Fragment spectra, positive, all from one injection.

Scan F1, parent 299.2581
m/z 55.055|23.40 57.071|23.69 [C4H9+] 67.055|27.64 [C5H7+] 69.071|72.12 [C5H9+] 81.071|70.46 [C6H9+] 83.086|71.58 [C6H11+] 89.060|25.42 93.071|27.29 [C7H9+] 95.086|100.00 [C7H11+] 97.065|23.35 [C6H9O+] 97.102|94.68 [C7H13+] 107.086|38.67 [C8H11+] 109.102|77.98 [C8H13+] 111.117|31.05 [C8H15+] 119.086|31.79 [C9H11+] 121.102|49.07 [C9H13+] 123.081|36.18 [C8H11O+] 123.117|37.96 [C9H15+] 125.096|19.68 [C8H13O+] 133.101|26.37 [C10H13+] 135.117|32.32 [C10H15+] 137.096|21.66 [C9H13O+] 147.117|24.60 [C11H15+] 149.133|49.49 [C11H17+] 161.133|25.12 [C12H17+] 163.149|20.48 [C12H19+] 245.226|22.62 263.237|25.10 [C18H31O+]
What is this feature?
Level 3: related to FA 18:2, with +H2O (+18.0106 Da). Ion formula C18H35O3+. Reads as water added: a hydrated form, or a less dehydrated ion of the same compound. The link is tentative. Retention 14.5 min.

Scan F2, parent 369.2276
m/z 69.071|22.08 [C5H9+] 81.071|27.15 [C6H9+] 93.070|28.44 [C7H9+] 95.086|41.89 [C7H11+] 97.065|49.85 [C6H9O+] 105.071|30.44 [C8H9+] 107.086|100.00 [C8H11+] 109.065|21.69 [C7H9O+] 109.102|39.62 [C8H13+] 121.102|47.80 [C9H13+] 123.081|54.00 [C8H11O+] 125.097|31.57 [C8H13O+] 133.101|19.90 [C10H13+] 135.117|18.90 [C10H15+] 137.096|44.26 [C9H13O+] 145.101|19.87 [C11H13+] 149.096|90.04 [C10H13O+] 151.112|19.31 [C10H15O+] 153.091|18.26 [C9H13O2+] 165.091|18.51 [C10H13O2+] 167.107|65.62 [C10H15O2+] 217.123|17.74 269.190|19.54 [C19H25O+] 287.202|33.69 [C19H27O2+] 315.197|22.19 [C20H27O3+] 323.238|57.18 333.204|32.10 351.234|48.24
Best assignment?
Composition C20H33O6+; not identified further. (p = 0.91). Retention 14.5 min.

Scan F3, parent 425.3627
m/z 57.034|16.26 [C3H5O+] 67.055|4.52 [C5H7+] 69.071|14.04 [C5H9+] 79.055|2.85 81.071|30.79 [C6H9+] 83.086|7.16 [C6H11+] 85.065|60.35 [C5H9O+] 93.071|9.69 [C7H9+] 95.086|30.10 [C7H11+] 97.102|5.40 [C7H13+] 99.081|6.14 [C6H11O+] 107.086|24.45 [C8H11+] 109.102|18.64 [C8H13+] 111.081|3.00 111.117|5.26 [C8H15+] 113.096|6.05 [C7H13O+] 121.102|48.71 [C9H13+] 123.117|88.33 [C9H15+] 125.096|12.84 [C8H13O+] 127.112|6.08 [C8H15O+] 135.117|17.42 [C10H15+] 137.133|7.90 [C10H17+] 139.112|20.36 [C9H15O+] 149.133|7.75 [C11H17+] 177.164|100.00 [C13H21+] 183.175|5.15 [C12H23O+] 195.175|29.25 [C13H23O+] 213.185|68.51 [C13H25O2+]
Identity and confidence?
Composition C26H49O4+; not identified further. (p = 1.00). Retention 14.6 min.

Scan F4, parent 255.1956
m/z 57.071|19.38 [C4H9+] 67.055|23.71 [C5H7+] 69.071|18.68 [C5H9+] 81.071|55.37 [C6H9+] 83.086|19.70 [C6H11+] 93.070|20.32 [C7H9+] 95.086|100.00 [C7H11+] 97.065|13.02 [C6H9O+] 97.102|12.72 [C7H13+] 99.081|13.70 107.086|27.47 [C8H11+] 109.102|85.45 [C8H13+] 111.081|11.43 [C7H11O+] 121.102|53.32 [C9H13+] 123.081|21.11 [C8H11O+] 123.117|22.12 [C9H15+] 135.117|23.86 [C10H15+] 137.097|16.22 [C9H13O+] 137.133|10.84 [C10H17+] 139.076|11.71 [C8H11O2+] 149.133|22.25 [C11H17+] 159.117|16.04 [C12H15+] 177.164|20.07 [C13H21+] 179.107|15.37 195.139|44.21 [C12H19O2+] 201.164|13.85 219.175|13.18 237.186|26.64 [C15H25O2+]
Annotation?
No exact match. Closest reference: b-Caryophyllene oxide, C=C1CCC2OC2(C)CCC2C1CC2(C)C ([M+H]+ 221.1900), shifted by +34.0055 (+H2O2). Formula C15H26O3, [M+H]+. Probably two hydroxyls across a double bond; the site is not known. The scaffold is a hypothesis. Retention 14.6 min.

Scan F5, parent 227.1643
m/z 55.055|32.25 [C4H7+] 57.071|80.18 [C4H9+] 67.055|36.18 [C5H7+] 69.071|82.13 [C5H9+] 71.086|35.30 [C5H11+] 81.071|73.49 [C6H9+] 83.086|59.77 [C6H11+] 85.066|66.26 [C5H9O+] 93.071|51.95 [C7H9+] 95.086|90.43 [C7H11+] 97.102|37.30 [C7H13+] 99.081|37.89 [C6H11O+] 107.086|64.75 [C8H11+] 109.065|36.40 [C7H9O+] 109.102|100.00 [C8H13+] 111.117|75.68 [C8H15+] 121.102|91.36 [C9H13+] 123.081|40.53 [C8H11O+] 123.117|52.69 [C9H15+] 135.117|75.24 [C10H15+] 149.097|49.12 [C10H13O+] 149.133|40.06 151.112|54.44 [C10H15O+] 167.144|42.94 [C11H19O+] 169.123|54.15 [C10H17O2+] 191.107|33.98 209.154|93.07 [C13H21O2+] 209.190|49.34
What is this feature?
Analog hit: 12-Hydroxy lauric acid | O=C(O)CCCCCCCCCCCO | [M+H-H2O]+ | delta +27.9949 | +CO. Ion formula C13H23O3+. Treat the relationship as a lead only. Retention 14.7 min.

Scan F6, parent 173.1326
m/z 57.071|3.01 [C4H9+] 67.055|29.30 [C5H7+] 69.071|5.11 [C5H9+] 71.050|3.31 71.086|4.50 [C5H11+] 81.071|10.74 [C6H9+] 83.086|3.67 [C6H11+] 85.065|4.93 91.055|2.94 [C7H7+] 93.071|1.80 95.086|12.32 [C7H11+] 97.065|4.80 99.081|6.70 105.071|2.78 [C8H9+] 109.102|54.74 [C8H13+] 111.081|3.10 113.060|4.26 119.086|6.87 [C9H11+] 127.076|6.77 127.112|3.10 131.086|36.23 [C10H11+] 137.096|4.07 145.102|11.62 [C11H13+] 146.060|3.35 155.070|4.20 155.107|6.10 158.110|5.76 [C12H14+•] 173.133|100.00 [C13H17+ precursor]
Identity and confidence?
Composition C13H17+; not identified further. (p = 0.99). Retention 14.7 min.

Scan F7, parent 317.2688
m/z 55.055|19.81 [C4H7+] 57.071|28.08 [C4H9+] 67.055|16.56 [C5H7+] 69.071|85.25 [C5H9+] 81.071|57.86 [C6H9+] 83.086|83.15 [C6H11+] 93.070|24.24 [C7H9+] 95.086|57.91 [C7H11+] 97.065|16.92 [C6H9O+] 97.102|100.00 [C7H13+] 107.086|27.54 [C8H11+] 109.102|53.91 [C8H13+] 111.117|47.63 [C8H15+] 119.086|19.58 [C9H11+] 121.101|42.46 [C9H13+] 123.117|26.86 [C9H15+] 133.102|41.99 [C10H13+] 135.117|31.62 [C10H15+] 137.096|17.14 147.117|32.23 [C11H15+] 149.133|20.02 [C11H17+] 151.112|19.38 161.133|30.32 [C12H17+] 163.148|20.35 175.148|23.44 189.164|21.42 245.227|42.04 263.238|23.27 [C18H31O+]
Identity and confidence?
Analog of FA 18:1;O2; mass difference +2.0157, +H2. Likely C18H36O4, observed as [M+H]+. The formula is firmer than the structure. Retention 14.7 min.

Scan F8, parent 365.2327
m/z 69.071|15.11 [C5H9+] 81.071|15.71 [C6H9+] 93.070|16.58 [C7H9+] 95.086|32.01 [C7H11+] 107.086|14.49 [C8H11+] 119.086|12.26 [C9H11+] 121.101|12.01 [C9H13+] 123.081|11.71 [C8H11O+] 123.117|16.00 [C9H15+] 125.096|11.46 [C8H13O+] 133.101|11.90 [C10H13+] 147.117|14.89 [C11H15+] 153.092|14.73 [C9H13O2+] 165.091|15.76 [C10H13O2+] 173.132|11.85 [C13H17+] 175.148|37.16 [C13H19+] 203.107|11.35 [C13H15O2+] 213.164|16.92 241.195|69.73 [C18H25+] 251.181|13.81 [C19H23+] 269.190|100.00 [C19H25O+] 287.201|53.37 [C19H27O2+] 297.185|42.90 [C20H25O2+] 301.180|12.56 [C19H25O3+] 301.217|54.93 [C20H29O2+] 315.196|53.17 [C20H27O3+] 317.177|12.70 [C19H25O4+] 329.213|17.22 [C21H29O3+]
What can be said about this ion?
Composition C21H33O5+; not identified further. (p = 0.99). Retention 14.8 min.

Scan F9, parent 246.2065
m/z 57.034|7.60 [C3H5O+] 57.071|1.86 67.055|1.97 69.071|7.14 [C5H9+] 81.071|8.34 [C6H9+] 83.086|7.33 [C6H11+] 85.066|4.96 [C5H9O+] 86.097|1.35 87.081|1.48 93.070|1.47 95.086|26.83 [C7H11+] 99.081|2.01 105.071|1.88 107.087|1.60 109.102|36.94 [C8H13+] 111.117|2.37 115.039|1.87 119.086|1.40 121.101|2.75 123.117|12.28 [C9H15+] 133.102|1.84 147.117|1.57 165.164|54.49 [C12H21+] 175.148|4.22 [C13H19+] 183.175|100.00 [C12H23O+] 186.100|2.37 193.122|1.87 229.180|7.70 [C13H25O3+]
What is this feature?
Composition C13H28NO3+; not identified further. (p = 1.00). Retention 14.8 min.

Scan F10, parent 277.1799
m/z 67.055|13.00 [C5H7+] 81.070|23.40 [C6H9+] 85.065|12.13 93.071|27.98 [C7H9+] 95.086|21.62 [C7H11+] 107.086|62.35 [C8H11+] 109.065|13.46 [C7H9O+] 109.102|20.21 [C8H13+] 111.081|11.27 [C7H11O+] 119.086|12.43 [C9H11+] 121.102|40.53 [C9H13+] 123.117|11.50 [C9H15+] 127.076|12.76 [C7H11O2+] 133.101|14.16 [C10H13+] 135.117|20.90 [C10H15+] 145.101|14.14 [C11H13+] 149.096|57.71 [C10H13O+] 151.075|16.33 [C9H11O2+] 151.112|31.10 [C10H15O+] 161.096|19.67 163.112|22.02 [C11H15O+] 167.107|28.05 [C10H15O2+] 231.138|22.85 [C15H19O2+] 241.123|10.67 241.158|21.48 259.133|12.73 259.170|34.03 [C17H23O2+] 277.179|100.00 [C17H25O3+ precursor]
Identity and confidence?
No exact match. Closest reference: Nootkatone, C=C(C)C1CCC2=CC(=O)CC(C)C2(C)C1 ([M+H]+ 219.1743), shifted by +58.0055 (+C2H2O2). So [M+H]+ of C17H24O3. Treat the relationship as a lead only. Retention 15.2 min.

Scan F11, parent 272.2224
m/z 57.071|5.39 [C4H9+] 69.071|6.31 [C5H9+] 81.071|7.31 [C6H9+] 83.087|7.34 [C6H11+] 93.071|6.04 [C7H9+] 95.086|18.20 [C7H11+] 97.066|5.45 [C6H9O+] 107.086|19.82 [C8H11+] 109.102|41.65 [C8H13+] 113.060|11.06 113.097|6.11 121.102|14.72 [C9H13+] 123.117|5.88 [C9H15+] 135.118|7.54 [C10H15+] 151.112|9.63 161.133|9.08 [C12H17+] 163.040|5.76 163.149|6.88 [C12H19+] 175.149|6.18 177.129|5.67 177.164|16.21 179.143|9.40 191.180|62.30 [C14H23+] 199.098|8.59 201.165|7.00 [C15H21+] 219.174|40.23 [C15H23O+] 237.185|100.00 [C15H25O2+] 255.196|9.07
Which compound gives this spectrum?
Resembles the [M+NH4]+ spectrum of ilicic acid (C=C(C(=O)O)C1CCC2(C)CCCC(C)(O)C2C1, m/z 270.2064); the precursor differs by +H2. Formula C15H26O3, [M+NH4]+. The scaffold is a hypothesis. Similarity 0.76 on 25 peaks. Retention 15.2 min.

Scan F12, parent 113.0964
m/z 55.019|1.67 55.055|2.29 57.034|17.66 [C3H5O+] 57.071|12.34 [C4H9+] 65.039|7.88 [C5H5+] 67.055|100.00 [C5H7+] 69.034|3.26 69.071|7.84 [C5H9+] 70.030|2.65 71.050|32.42 [C4H7O+] 73.047|2.96 85.065|19.82 [C5H9O+] 91.058|2.10 95.050|70.75 95.086|29.86 [C7H11+] 96.009|3.04 113.096|10.98 [C7H13O+ precursor]
Identity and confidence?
Composition C7H13O+; not identified further. (p = 1.00). Retention 15.3 min.

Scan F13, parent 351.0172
m/z 95.086|1.41 107.086|1.53 269.045|2.42 271.061|100.00 [C15H11O5+] 272.064|3.56 333.007|21.03 [C15H9O7S+] 351.017|14.16 [C15H11O8S+ precursor]
What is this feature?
Composition C15H11O8S+; not identified further. (p = 0.96). Retention 15.3 min.

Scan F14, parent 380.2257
m/z 69.071|4.27 [C5H9+] 75.027|70.61 [C3H7S+] 81.071|3.27 92.053|26.61 [C3H10NS+] 95.086|3.33 109.102|2.93 111.117|8.34 [C8H15+] 123.118|6.60 [C9H15+] 139.112|18.93 [C9H15O+] 151.076|100.00 [C9H11O2+] 151.112|3.66 163.075|3.27 172.079|3.40 177.091|6.69 [C11H13O2+] 182.154|3.48 189.092|3.62 191.107|43.70 [C12H15O2+] 194.155|3.92 203.106|4.19 [C13H15O2+] 205.123|2.49 219.138|3.24 230.158|60.01 [C12H24NOS+] 242.158|11.63 [C13H24NOS+] 243.174|2.47 251.046|3.55 271.170|8.81 [C18H23O2+] 289.180|3.26 332.221|2.77
Annotation?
Likely formula C21H33NO3S ([M+H]+, ion C21H34NO3S+). (p = 0.99). Retention 15.3 min.
Structure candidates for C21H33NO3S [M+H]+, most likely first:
  CSCCNC(=O)C(C)CCCC1(C)CCc2cc(O)c(C)c(C)c2O1 (in silico): 0.21
  other: 0.79

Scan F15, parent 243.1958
m/z 55.055|12.67 [C4H7+] 57.071|16.91 [C4H9+] 67.055|16.59 [C5H7+] 69.071|31.84 [C5H9+] 71.086|16.59 [C5H11+] 81.071|37.23 [C6H9+] 83.086|36.79 [C6H11+] 93.071|15.60 [C7H9+] 95.086|57.03 [C7H11+] 97.102|36.87 [C7H13+] 105.070|13.71 [C8H9+] 107.086|25.20 [C8H11+] 109.102|49.44 [C8H13+] 111.117|13.06 [C8H15+] 119.086|42.77 [C9H11+] 121.102|21.24 [C9H13+] 123.117|38.48 [C9H15+] 133.101|43.19 [C10H13+] 137.096|21.25 147.117|26.37 [C11H15+] 149.133|17.46 [C11H17+] 151.112|13.53 161.133|22.73 [C12H17+] 165.091|22.40 165.164|19.80 [C12H21+] 179.107|45.07 189.164|100.00 [C14H21+] 207.175|40.77 [C14H23O+]
Which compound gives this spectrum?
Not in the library, but it fragments like 12-Hydroxy lauric acid (O=C(O)CCCCCCCCCCCO) offset by +26.0157 = +C2H2. Formula C14H26O3, [M+H]+. Treat the relationship as a lead only. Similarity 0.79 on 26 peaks. Retention 15.4 min.

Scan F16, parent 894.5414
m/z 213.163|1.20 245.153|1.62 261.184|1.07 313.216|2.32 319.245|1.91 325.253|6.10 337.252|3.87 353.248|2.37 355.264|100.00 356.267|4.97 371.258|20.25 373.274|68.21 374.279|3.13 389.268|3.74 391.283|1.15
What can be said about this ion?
No annotation. Retention 15.5 min.

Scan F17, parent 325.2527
m/z 81.071|17.63 [C6H9+] 83.086|10.64 [C6H11+] 93.070|11.06 [C7H9+] 95.086|29.03 [C7H11+] 105.070|11.27 [C8H9+] 107.086|16.33 [C8H11+] 109.102|25.20 [C8H13+] 111.081|10.59 [C7H11O+] 119.086|11.01 [C9H11+] 121.101|19.08 [C9H13+] 123.081|10.07 [C8H11O+] 127.112|8.32 [C8H15O+] 133.101|16.80 [C10H13+] 135.117|11.55 [C10H15+] 145.102|35.06 [C11H13+] 147.117|79.44 [C11H15+] 149.133|7.83 [C11H17+] 159.117|13.51 [C12H15+] 161.133|14.48 [C12H17+] 165.127|12.39 [C11H17O+] 175.149|8.46 [C13H19+] 199.149|10.12 [C15H19+] 201.164|9.16 [C15H21+] 211.149|10.31 [C16H19+] 213.164|10.92 [C16H21+] 215.179|17.26 [C16H23+] 307.243|36.74 [C23H31+] 325.253|100.00 [C23H33O+ precursor]
Which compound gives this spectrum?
Composition C23H33O+; not identified further. (p = 0.99). Retention 15.6 min.

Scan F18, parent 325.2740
m/z 57.071|22.33 [C4H9+] 69.071|74.41 [C5H9+] 71.086|21.23 [C5H11+] 81.071|81.35 [C6H9+] 83.086|54.05 [C6H11+] 93.071|26.95 [C7H9+] 95.086|100.00 [C7H11+] 97.065|22.39 [C6H9O+] 97.102|42.97 [C7H13+] 99.081|21.53 [C6H11O+] 107.086|53.52 [C8H11+] 109.065|21.88 109.102|77.15 [C8H13+] 111.081|56.54 [C7H11O+] 111.117|21.84 [C8H15+] 121.102|46.46 [C9H13+] 123.081|38.04 123.117|54.74 [C9H15+] 133.102|26.05 [C10H13+] 135.117|42.87 [C10H15+] 139.112|44.09 [C9H15O+] 145.102|21.81 [C11H13+] 147.117|23.33 [C11H15+] 149.133|80.91 [C11H17+] 167.143|24.48 [C11H19O+] 191.107|23.63 289.253|21.63 [C20H33O+] 307.264|27.71 [C20H35O2+]
Which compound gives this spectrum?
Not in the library, but it fragments like FA 18:2;O offset by +28.0313 = +C2H4. So [M+H]+ of C20H36O3. Probably C2H4 more (chain two carbons longer, or two methyls); the site is not known. The formula is firmer than the structure. Retention 15.6 min.

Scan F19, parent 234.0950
m/z 69.071|1.70 [C5H9+] 71.086|0.92 75.008|0.61 81.070|0.96 89.060|1.89 107.086|0.95 109.102|0.72 111.044|0.76 111.117|4.71 129.128|3.02 155.071|1.79 158.097|9.06 [C11H12N+] 168.111|0.75 173.081|5.25 186.092|15.42 [C12H12NO+] 187.099|2.64 187.114|0.83 188.107|8.15 [C12H14NO+] 189.162|0.93 191.077|1.26 200.108|5.88 [C13H14NO+] 217.107|7.56 218.063|3.39 [C12H12NOS+] 219.050|1.30 219.071|34.01 [C12H13NOS+•] 234.095|100.00 [C13H16NOS+ precursor]
What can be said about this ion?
Likely formula C13H15NOS ([M+H]+, ion C13H16NOS+). (p = 0.86). Retention 15.7 min.

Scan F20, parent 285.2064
m/z 57.071|16.65 [C4H9+] 67.055|27.78 [C5H7+] 69.071|36.33 [C5H9+] 71.086|23.13 [C5H11+] 79.055|8.42 [C6H7+] 81.071|65.23 [C6H9+] 83.086|41.11 [C6H11+] 93.071|33.79 [C7H9+] 95.086|98.19 [C7H11+] 97.065|15.39 [C6H9O+] 97.102|33.91 [C7H13+] 99.081|19.46 107.086|43.80 [C8H11+] 109.102|100.00 [C8H13+] 119.086|28.76 [C9H11+] 121.102|74.71 [C9H13+] 123.081|19.92 [C8H11O+] 123.117|36.77 [C9H15+] 133.101|26.17 [C10H13+] 135.117|48.14 [C10H15+] 137.096|24.52 [C9H13O+] 147.117|33.76 [C11H15+] 165.127|14.06 191.180|16.16 203.180|14.98 [C15H23+] 213.164|19.67 221.190|22.57 [C15H25O+] 249.185|89.99 [C16H25O2+]
Identity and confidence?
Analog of Nephromopsic acid (CCCCCCCCCCCCCC1OC(=O)C(C)C1C(=O)O); mass difference -42.0470, -C3H6. Formula C16H28O4, [M+H]+. The link is tentative. Retention 15.7 min.

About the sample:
Sample origin: Mus musculus
Instrument: Q-Exactive
Preparation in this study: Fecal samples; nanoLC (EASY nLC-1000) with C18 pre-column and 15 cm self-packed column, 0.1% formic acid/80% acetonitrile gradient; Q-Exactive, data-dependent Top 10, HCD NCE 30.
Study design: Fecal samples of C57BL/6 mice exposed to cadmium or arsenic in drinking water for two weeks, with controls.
Run details: material: feces; time: 2 weeks exposure; strain: C57BL/6; method: nanoLC Q-Exactive positive DDA; medium: drinking water
Dataset: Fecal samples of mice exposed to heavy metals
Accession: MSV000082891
